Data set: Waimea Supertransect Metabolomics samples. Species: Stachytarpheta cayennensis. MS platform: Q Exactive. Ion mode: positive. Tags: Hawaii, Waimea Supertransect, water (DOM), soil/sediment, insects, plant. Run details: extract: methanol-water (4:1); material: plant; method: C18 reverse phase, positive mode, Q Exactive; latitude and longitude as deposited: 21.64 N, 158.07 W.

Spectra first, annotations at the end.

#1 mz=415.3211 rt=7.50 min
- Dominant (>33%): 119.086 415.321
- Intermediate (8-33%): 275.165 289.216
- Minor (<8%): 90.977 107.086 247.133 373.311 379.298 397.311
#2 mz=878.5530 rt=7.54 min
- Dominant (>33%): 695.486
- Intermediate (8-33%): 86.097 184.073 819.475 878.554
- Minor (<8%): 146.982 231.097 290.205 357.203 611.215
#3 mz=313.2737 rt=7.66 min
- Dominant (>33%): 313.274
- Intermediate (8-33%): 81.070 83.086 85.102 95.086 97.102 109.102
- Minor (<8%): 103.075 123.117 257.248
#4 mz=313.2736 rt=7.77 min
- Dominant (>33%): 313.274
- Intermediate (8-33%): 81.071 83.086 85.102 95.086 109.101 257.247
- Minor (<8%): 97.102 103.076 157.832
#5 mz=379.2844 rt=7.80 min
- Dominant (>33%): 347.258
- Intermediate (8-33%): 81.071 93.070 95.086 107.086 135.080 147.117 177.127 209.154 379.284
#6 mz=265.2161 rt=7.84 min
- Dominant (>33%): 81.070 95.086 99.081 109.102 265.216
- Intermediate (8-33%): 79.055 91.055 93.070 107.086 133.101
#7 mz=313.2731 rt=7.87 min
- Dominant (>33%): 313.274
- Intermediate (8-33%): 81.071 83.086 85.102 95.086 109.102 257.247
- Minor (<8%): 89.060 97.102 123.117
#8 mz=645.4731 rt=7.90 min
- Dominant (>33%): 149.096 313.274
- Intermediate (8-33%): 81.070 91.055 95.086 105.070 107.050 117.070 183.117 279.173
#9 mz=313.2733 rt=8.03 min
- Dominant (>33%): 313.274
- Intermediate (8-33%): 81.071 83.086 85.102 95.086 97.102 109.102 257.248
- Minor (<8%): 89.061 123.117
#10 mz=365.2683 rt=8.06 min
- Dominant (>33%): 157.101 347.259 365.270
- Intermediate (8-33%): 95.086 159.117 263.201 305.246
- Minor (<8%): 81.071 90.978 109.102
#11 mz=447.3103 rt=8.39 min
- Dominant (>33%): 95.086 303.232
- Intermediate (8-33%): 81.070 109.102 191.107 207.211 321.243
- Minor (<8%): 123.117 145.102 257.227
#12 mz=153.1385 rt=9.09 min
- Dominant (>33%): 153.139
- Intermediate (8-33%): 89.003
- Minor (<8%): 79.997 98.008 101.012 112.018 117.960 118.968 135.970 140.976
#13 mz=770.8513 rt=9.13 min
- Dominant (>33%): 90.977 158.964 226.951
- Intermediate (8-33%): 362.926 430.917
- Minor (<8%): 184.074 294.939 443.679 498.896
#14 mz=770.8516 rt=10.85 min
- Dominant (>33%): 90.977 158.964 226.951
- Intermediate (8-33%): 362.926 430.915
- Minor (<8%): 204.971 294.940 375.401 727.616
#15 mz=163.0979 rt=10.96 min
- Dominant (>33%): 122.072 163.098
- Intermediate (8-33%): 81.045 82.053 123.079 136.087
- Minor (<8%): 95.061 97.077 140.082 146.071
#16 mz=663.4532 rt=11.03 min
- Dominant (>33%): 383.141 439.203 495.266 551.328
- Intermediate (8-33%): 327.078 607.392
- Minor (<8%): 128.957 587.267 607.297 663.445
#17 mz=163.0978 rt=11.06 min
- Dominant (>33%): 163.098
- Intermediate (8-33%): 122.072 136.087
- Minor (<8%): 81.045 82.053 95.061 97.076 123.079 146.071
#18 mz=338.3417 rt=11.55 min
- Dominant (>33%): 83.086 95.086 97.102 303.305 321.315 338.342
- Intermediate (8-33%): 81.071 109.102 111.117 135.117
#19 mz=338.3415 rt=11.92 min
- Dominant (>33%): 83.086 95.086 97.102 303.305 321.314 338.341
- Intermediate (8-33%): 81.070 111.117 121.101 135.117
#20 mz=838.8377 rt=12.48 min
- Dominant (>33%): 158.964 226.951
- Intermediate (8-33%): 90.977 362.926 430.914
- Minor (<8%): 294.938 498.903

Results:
1 (415.3211): Composition C27H43O3+; not identified further.
Annotated peaks: 415.321 C27H43O3+ (precursor) | 397.311 C27H41O2+ (loss of H2O) | 373.311 C25H41O2+ (loss of C2H2O) | 289.216 C19H29O2+ | 275.165 C17H23O3+ | 119.086 C9H11+ | 107.086 C8H11+
2 (878.5530): Likely formula C46H82NO11P ([M+Na]+, ion C46H82NNaO11P+). Class: Glycerophospholipids.
Annotated peaks: 878.554 C46H82NNaO11P+ (precursor) | 146.982 C2H5NaO4P+ | 86.097 C5H12N+
3 (313.2737): Composition C19H37O3+; not identified further. Class: Glycerolipids.
Annotated peaks: 313.274 C19H37O3+ (precursor) | 257.248 C16H33O2+ (loss of C3H4O) | 123.117 C9H15+ | 109.102 C8H13+ | 103.075 C5H11O2+ | 97.102 C7H13+ | 95.086 C7H11+ | 85.102 C6H13+ | 83.086 C6H11+ | 81.070 C6H9+
4 (313.2736): Composition C19H37O3+; not identified further. Class: Glycerolipids.
Annotated peaks: 313.274 C19H37O3+ (precursor) | 257.247 C16H33O2+ (loss of C3H4O) | 109.101 C8H13+ | 103.076 C5H11O2+ | 97.102 C7H13+ | 95.086 C7H11+ | 85.102 C6H13+ | 83.086 C6H11+ | 81.071 C6H9+
5 (379.2844): Composition C23H39O4+; not identified further.
Annotated peaks: 379.284 C23H39O4+ (precursor) | 347.258 C22H35O3+ (loss of CH4O) | 209.154 C13H21O2+ | 177.127 C12H17O+ | 147.117 C11H15+ | 135.080 C9H11O+ | 107.086 C8H11+ | 95.086 C7H11+ | 93.070 C7H9+ | 81.071 C6H9+
6 (265.2161): Composition C17H29O2+; not identified further.
Annotated peaks: 265.216 C17H29O2+ (precursor) | 133.101 C10H13+ | 109.102 C8H13+ | 107.086 C8H11+ | 99.081 C6H11O+ | 95.086 C7H11+ | 93.070 C7H9+ | 91.055 C7H7+ | 81.070 C6H9+ | 79.055 C6H7+
7 (313.2731): Composition C19H37O3+; not identified further. Class: Glycerolipids.
Annotated peaks: 313.274 C19H37O3+ (precursor) | 257.247 C16H33O2+ (loss of C3H4O) | 123.117 C9H15+ | 109.102 C8H13+ | 97.102 C7H13+ | 95.086 C7H11+ | 85.102 C6H13+ | 83.086 C6H11+ | 81.071 C6H9+
8 (645.4731): Tentative composition C39H65O7+.
Annotated peaks: 313.274 C19H37O3+ | 183.117 C14H15+ | 149.096 C10H13O+ | 117.070 C9H9+ | 107.050 C7H7O+ | 105.070 C8H9+ | 95.086 C7H11+ | 91.055 C7H7+ | 81.070 C6H9+
9 (313.2733): Composition C19H37O3+; not identified further.
Annotated peaks: 313.274 C19H37O3+ (precursor) | 257.248 C16H33O2+ (loss of C3H4O) | 123.117 C9H15+ | 109.102 C8H13+ | 97.102 C7H13+ | 95.086 C7H11+ | 85.102 C6H13+ | 83.086 C6H11+ | 81.071 C6H9+
10 (365.2683): Composition C22H37O4+; not identified further.
Annotated peaks: 365.270 C22H37O4+ (precursor) | 347.259 C22H35O3+ (loss of H2O) | 263.201 C17H27O2+ | 159.117 C12H15+ | 157.101 C12H13+ | 109.102 C8H13+ | 95.086 C7H11+ | 81.071 C6H9+
11 (447.3103): Composition C27H43O5+; not identified further.
Possible structures for C27H42O5 [M+H]+ (probability): 19% CC(C)CCCC(C)C1CCC2C(=CC(=O)OC3(C)CCC(O)CC3=O)C(=O)CCC21C | 81% none of these
Annotated peaks: 321.243 C20H33O3+ | 303.232 C20H31O2+ | 257.227 C19H29+ | 207.211 C15H27+ | 191.107 C12H15O2+ | 145.102 C11H13+ | 123.117 C9H15+ | 109.102 C8H13+ | 95.086 C7H11+ | 81.070 C6H9+
12 (153.1385): Not annotated.
13 (770.8513): No annotation.
14 (770.8516): Unknown.
15 (163.0979): Composition C8H11N4+; not identified further.
Annotated peaks: 163.098 C8H11N4+ (precursor) | 146.071 C8H8N3+ (loss of NH3) | 136.087 C7H10N3+ (loss of HCN) | 123.079 C6H9N3+• | 122.072 C6H8N3+ (loss of C2H3N) | 97.077 C5H9N2+ (loss of C3H2N2) | 95.061 C5H7N2+ (loss of C3H4N2) | 81.045 C4H5N2+ (loss of C4H6N2)
16 (663.4532): [M+H]+, C42H63O4P, O(c1ccc(C(C)(C)C)cc1C(C)(C)C)P(=O)(Oc1ccc(C(C)(C)C)cc1C(C)(C)C)Oc1ccc(C(C)(C)C)cc1C(C)(C)C, Tris(2,4-di-tert-butylphenyl)phosphate [level 2]. Belongs to Organic phosphoric acids and derivatives.
Annotated peaks: 607.392 C38H56O4P+ (loss of C4H8) | 551.328 C34H48O4P+ | 495.266 C30H40O4P+ | 439.203 C26H32O4P+ | 383.141 C22H24O4P+
17 (163.0978): Composition C8H11N4+; not identified further.
Annotated peaks: 163.098 C8H11N4+ (precursor) | 136.087 C7H10N3+ (loss of HCN) | 123.079 C6H9N3+• | 122.072 C6H8N3+ (loss of C2H3N) | 97.076 C5H9N2+ (loss of C3H2N2) | 95.061 C5H7N2+ (loss of C3H4N2) | 81.045 C4H5N2+ (loss of C4H6N2)
18 (338.3417): Likely formula C22H43NO ([M+H]+, ion C22H44NO+). Class: Fatty Acyls.
Annotated peaks: 338.342 C22H44NO+ (precursor) | 321.315 C22H41O+ (loss of NH3) | 303.305 C22H39+ (loss of H2O + NH3) | 135.117 C10H15+ | 111.117 C8H15+ | 109.102 C8H13+ | 97.102 C7H13+ | 95.086 C7H11+ | 83.086 C6H11+ | 81.071 C6H9+
19 (338.3415): Likely formula C22H43NO ([M+H]+, ion C22H44NO+). Class: Fatty Acyls.
Annotated peaks: 338.341 C22H44NO+ (precursor) | 303.305 C22H39+ (loss of H2O + NH3) | 135.117 C10H15+ | 121.101 C9H13+ | 111.117 C8H15+ | 97.102 C7H13+ | 95.086 C7H11+ | 83.086 C6H11+ | 81.070 C6H9+
20 (838.8377): Unknown.
